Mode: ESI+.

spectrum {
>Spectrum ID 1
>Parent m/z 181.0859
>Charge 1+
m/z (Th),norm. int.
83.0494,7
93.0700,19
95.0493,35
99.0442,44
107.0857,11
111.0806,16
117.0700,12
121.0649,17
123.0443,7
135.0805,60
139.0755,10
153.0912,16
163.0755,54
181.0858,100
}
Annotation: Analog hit: 3,4-dihydroxyphenylglycol | OCC(O)c1ccc(O)c(O)c1 | [M+H-H2O]+ | delta +28.0313 | +C2H4. That gives C10H13O3+. The link is tentative. tR 3.9 min.
Fragment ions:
- 83.0494 C5H7O+ (loss of C5H6O2)
- 93.0700 C7H9+ (loss of C3H4O3)
- 95.0493 C6H7O+ (loss of C4H6O2)
- 107.0857 C8H11+ (loss of C2H2O3)
- 111.0806 C7H11O+ (loss of C3H2O2)
- 121.0649 C8H9O+ (loss of C2H4O2)
- 123.0443 C7H7O2+ (loss of C3H6O)
- 135.0805 C9H11O+ (loss of CH2O2)
- 139.0755 C8H11O2+ (loss of C2H2O)
- 153.0912 C9H13O2+ (loss of CO)
- 163.0755 C10H11O2+ (loss of H2O)
- 181.0858 C10H13O3+ (precursor)

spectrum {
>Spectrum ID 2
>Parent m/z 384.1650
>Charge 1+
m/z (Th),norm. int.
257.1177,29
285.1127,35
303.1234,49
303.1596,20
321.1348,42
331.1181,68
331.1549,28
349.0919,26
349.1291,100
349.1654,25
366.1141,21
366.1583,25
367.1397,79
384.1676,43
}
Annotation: Likely formula C18H22O8 ([M+NH4]+, ion C18H26NO8+). Confidence 0.97. tR 4.0 min.
Fragment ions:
- 257.1177 C16H17O3+ (loss of C2H9NO5)
- 285.1127 C17H17O4+ (loss of CH9NO4)
- 303.1234 C17H19O5+ (loss of CH7NO3)
- 331.1181 C18H19O6+ (loss of 2 H2O + NH3)
- 349.1291 C18H21O7+ (loss of H2O + NH3)
- 367.1397 C18H23O8+ (loss of NH3)
- 384.1676 C18H26NO8+ (precursor)

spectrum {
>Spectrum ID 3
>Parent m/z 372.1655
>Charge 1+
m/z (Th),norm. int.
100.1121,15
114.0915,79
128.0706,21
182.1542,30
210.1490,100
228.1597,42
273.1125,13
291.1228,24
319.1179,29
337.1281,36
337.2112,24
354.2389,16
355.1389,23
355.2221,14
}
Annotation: Composition C17H26NO8+; not identified further. Confidence 0.91. tR 4.0 min.
Fragment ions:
- 182.1542 C11H20NO+ (loss of C6H6O7)
- 210.1490 C12H20NO2+ (loss of C5H6O6)
- 228.1597 C12H22NO3+ (loss of C5H4O5)
- 273.1125 C16H17O4+ (loss of CH9NO4)
- 291.1228 C16H19O5+ (loss of CH7NO3)
- 319.1179 C17H19O6+ (loss of 2 H2O + NH3)
- 337.1281 C17H21O7+ (loss of H2O + NH3)
- 355.1389 C17H23O8+ (loss of NH3)

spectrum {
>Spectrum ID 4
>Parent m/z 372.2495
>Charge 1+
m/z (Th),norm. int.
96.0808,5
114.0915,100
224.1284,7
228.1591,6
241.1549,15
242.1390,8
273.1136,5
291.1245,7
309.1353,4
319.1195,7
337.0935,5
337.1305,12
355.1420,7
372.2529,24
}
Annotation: Likely formula C18H33N3O5 ([M+H]+, ion C18H34N3O5+). Confidence 0.96. tR 3.9 min.
Fragment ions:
- 96.0808 C6H10N+
- 114.0915 C6H12NO+
- 224.1284 C12H18NO3+ (loss of C6H16N2O2)
- 228.1591 C12H22NO3+ (loss of C6H12N2O2)
- 241.1549 C12H21N2O3+ (loss of C6H13NO2)
- 242.1390 C12H20NO4+ (loss of C6H14N2O)
- 372.2529 C18H34N3O5+ (precursor)

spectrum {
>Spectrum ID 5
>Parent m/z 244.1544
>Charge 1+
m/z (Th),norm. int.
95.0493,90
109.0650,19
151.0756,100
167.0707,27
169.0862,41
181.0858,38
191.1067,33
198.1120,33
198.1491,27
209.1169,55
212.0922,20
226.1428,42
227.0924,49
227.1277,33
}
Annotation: Composition C12H22NO4+; not identified further. Confidence 1.00. tR 3.9 min.
Fragment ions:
- 95.0493 C6H7O+ (loss of C6H15NO3)
- 109.0650 C7H9O+ (loss of C5H13NO3)
- 151.0756 C9H11O2+ (loss of C3H11NO2)
- 167.0707 C9H11O3+ (loss of C3H11NO)
- 169.0862 C9H13O3+ (loss of C3H9NO)
- 181.0858 C10H13O3+ (loss of C2H9NO)
- 191.1067 C12H15O2+ (loss of 2 H2O + NH3)
- 198.1120 C10H16NO3+ (loss of C2H6O)
- 198.1491 C11H20NO2+ (loss of CH2O2)
- 209.1169 C12H17O3+ (loss of H2O + NH3)
- 227.1277 C12H19O4+ (loss of NH3)

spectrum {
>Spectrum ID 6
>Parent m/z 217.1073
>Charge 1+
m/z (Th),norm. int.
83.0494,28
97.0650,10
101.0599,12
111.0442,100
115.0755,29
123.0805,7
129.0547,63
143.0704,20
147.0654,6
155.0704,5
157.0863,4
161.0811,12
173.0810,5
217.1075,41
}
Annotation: Composition C10H17O5+; not identified further. Confidence 0.94. tR 3.9 min.
Fragment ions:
- 83.0494 C5H7O+ (loss of C5H10O4)
- 97.0650 C6H9O+ (loss of C4H8O4)
- 101.0599 C5H9O2+ (loss of C5H8O3)
- 111.0442 C6H7O2+ (loss of C4H10O3)
- 115.0755 C6H11O2+ (loss of C4H6O3)
- 123.0805 C8H11O+ (loss of C2H6O4)
- 129.0547 C6H9O3+ (loss of C4H8O2)
- 143.0704 C7H11O3+ (loss of C3H6O2)
- 147.0654 C6H11O4+ (loss of C4H6O)
- 155.0704 C8H11O3+ (loss of C2H6O2)
- 161.0811 C7H13O4+ (loss of C3H4O)
- 173.0810 C8H13O4+ (loss of C2H4O)
- 217.1075 C10H17O5+ (precursor)

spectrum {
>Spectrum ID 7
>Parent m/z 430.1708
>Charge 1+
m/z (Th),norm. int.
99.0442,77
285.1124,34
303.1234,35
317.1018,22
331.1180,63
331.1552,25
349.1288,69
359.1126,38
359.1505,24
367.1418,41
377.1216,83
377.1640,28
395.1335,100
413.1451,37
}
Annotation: Likely formula C19H24O10 ([M+NH4]+, ion C19H28NO10+). Confidence 0.97. tR 4.0 min.
Fragment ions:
- 99.0442 C5H7O2+
- 285.1124 C17H17O4+ (loss of C2H11NO6)
- 303.1234 C17H19O5+ (loss of C2H9NO5)
- 317.1018 C17H17O6+ (loss of C2H11NO4)
- 331.1180 C18H19O6+ (loss of CH9NO4)
- 349.1288 C18H21O7+ (loss of CH7NO3)
- 359.1126 C19H19O7+ (loss of H9NO3)
- 395.1335 C19H23O9+ (loss of H2O + NH3)
- 413.1451 C19H25O10+ (loss of NH3)

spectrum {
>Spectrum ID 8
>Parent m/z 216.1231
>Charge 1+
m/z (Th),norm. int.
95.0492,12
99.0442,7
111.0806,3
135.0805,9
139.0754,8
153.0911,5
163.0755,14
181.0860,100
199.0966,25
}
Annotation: Composition C10H18NO4+; not identified further. Confidence 1.00. tR 3.9 min.
Fragment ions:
- 95.0492 C6H7O+ (loss of C4H11NO3)
- 99.0442 C5H7O2+ (loss of C5H11NO2)
- 135.0805 C9H11O+ (loss of CH7NO3)
- 139.0754 C8H11O2+ (loss of C2H7NO2)
- 153.0911 C9H13O2+ (loss of CH5NO2)
- 163.0755 C10H11O2+ (loss of 2 H2O + NH3)
- 181.0860 C10H13O3+ (loss of H2O + NH3)
- 199.0966 C10H15O4+ (loss of NH3)

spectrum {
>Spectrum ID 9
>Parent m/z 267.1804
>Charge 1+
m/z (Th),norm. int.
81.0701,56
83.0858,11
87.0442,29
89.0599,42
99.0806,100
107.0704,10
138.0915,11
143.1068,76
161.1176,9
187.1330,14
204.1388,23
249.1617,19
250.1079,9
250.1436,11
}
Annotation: Likely formula C12H26O6 ([M+H]+, ion C12H27O6+). Likely class: Organooxygen compounds. Confidence 0.98. tR 3.9 min.
Fragment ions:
- 81.0701 C6H9+ (loss of C6H18O6)
- 83.0858 C6H11+ (loss of C6H16O6)
- 87.0442 C4H7O2+ (loss of C8H20O4)
- 89.0599 C4H9O2+ (loss of C8H18O4)
- 99.0806 C6H11O+ (loss of C6H16O5)
- 107.0704 C4H11O3+ (loss of C8H16O3)
- 143.1068 C8H15O2+ (loss of C4H12O4)
- 161.1176 C8H17O3+ (loss of C4H10O3)
- 187.1330 C10H19O3+ (loss of C2H8O3)

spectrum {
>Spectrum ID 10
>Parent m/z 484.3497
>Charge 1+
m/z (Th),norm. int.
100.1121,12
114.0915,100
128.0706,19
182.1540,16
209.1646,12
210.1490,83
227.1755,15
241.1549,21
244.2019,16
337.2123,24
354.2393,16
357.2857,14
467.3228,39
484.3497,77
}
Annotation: Likely formula C24H45N5O5 ([M+H]+, ion C24H46N5O5+). Confidence 0.98. tR 4.0 min.
Fragment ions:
- 100.1121 C6H14N+
- 114.0915 C6H12NO+
- 128.0706 C6H10NO2+
- 182.1540 C11H20NO+
- 209.1646 C12H21N2O+
- 210.1490 C12H20NO2+
- 227.1755 C12H23N2O2+
- 241.1549 C12H21N2O3+
- 244.2019 C12H26N3O2+
- 337.2123 C18H29N2O4+ (loss of C6H17N3O)
- 354.2393 C18H32N3O4+ (loss of C6H14N2O)
- 357.2857 C18H37N4O3+ (loss of C6H9NO2)
- 467.3228 C24H43N4O5+ (loss of NH3)
- 484.3497 C24H46N5O5+ (precursor)

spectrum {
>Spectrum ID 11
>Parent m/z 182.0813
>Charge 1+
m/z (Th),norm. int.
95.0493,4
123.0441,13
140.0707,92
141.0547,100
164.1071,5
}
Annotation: Composition C9H12NO3+; not identified further. Confidence 1.00. tR 3.9 min.
Fragment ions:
- 95.0493 C6H7O+ (loss of C3H5NO2)
- 123.0441 C7H7O2+ (loss of C2H5NO)
- 140.0707 C7H10NO2+ (loss of C2H2O)
- 141.0547 C7H9O3+ (loss of C2H3N)

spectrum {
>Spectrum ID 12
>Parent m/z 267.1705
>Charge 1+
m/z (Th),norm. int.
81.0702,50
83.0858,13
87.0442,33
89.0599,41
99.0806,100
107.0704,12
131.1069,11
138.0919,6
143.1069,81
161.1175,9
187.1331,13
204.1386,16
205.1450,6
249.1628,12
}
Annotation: Composition C14H23N2O3+; not identified further. Confidence 0.99. tR 3.8 min.
Fragment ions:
- 81.0702 C6H9+ (loss of C8H14N2O3)
- 83.0858 C6H11+ (loss of C8H12N2O3)
- 87.0442 C4H7O2+ (loss of C10H16N2O)
- 99.0806 C6H11O+ (loss of C8H12N2O2)
- 107.0704 C4H11O3+ (loss of C10H12N2)
- 131.1069 C7H15O2+ (loss of C7H8N2O)
- 138.0919 C8H12NO+ (loss of C6H11NO2)
- 143.1069 C8H15O2+ (loss of C6H8N2O)
- 161.1175 C8H17O3+ (loss of C6H6N2)
- 187.1331 C10H19O3+ (loss of C4H4N2)
- 204.1386 C13H18NO+ (loss of CH5NO2)

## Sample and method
Source given for the study: environmental samples
MS platform: Q Exactive
Sample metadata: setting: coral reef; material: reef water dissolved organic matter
Study: Moorea2021 Diel PearlJam Recharge
Tags: Coral reefs, DOM
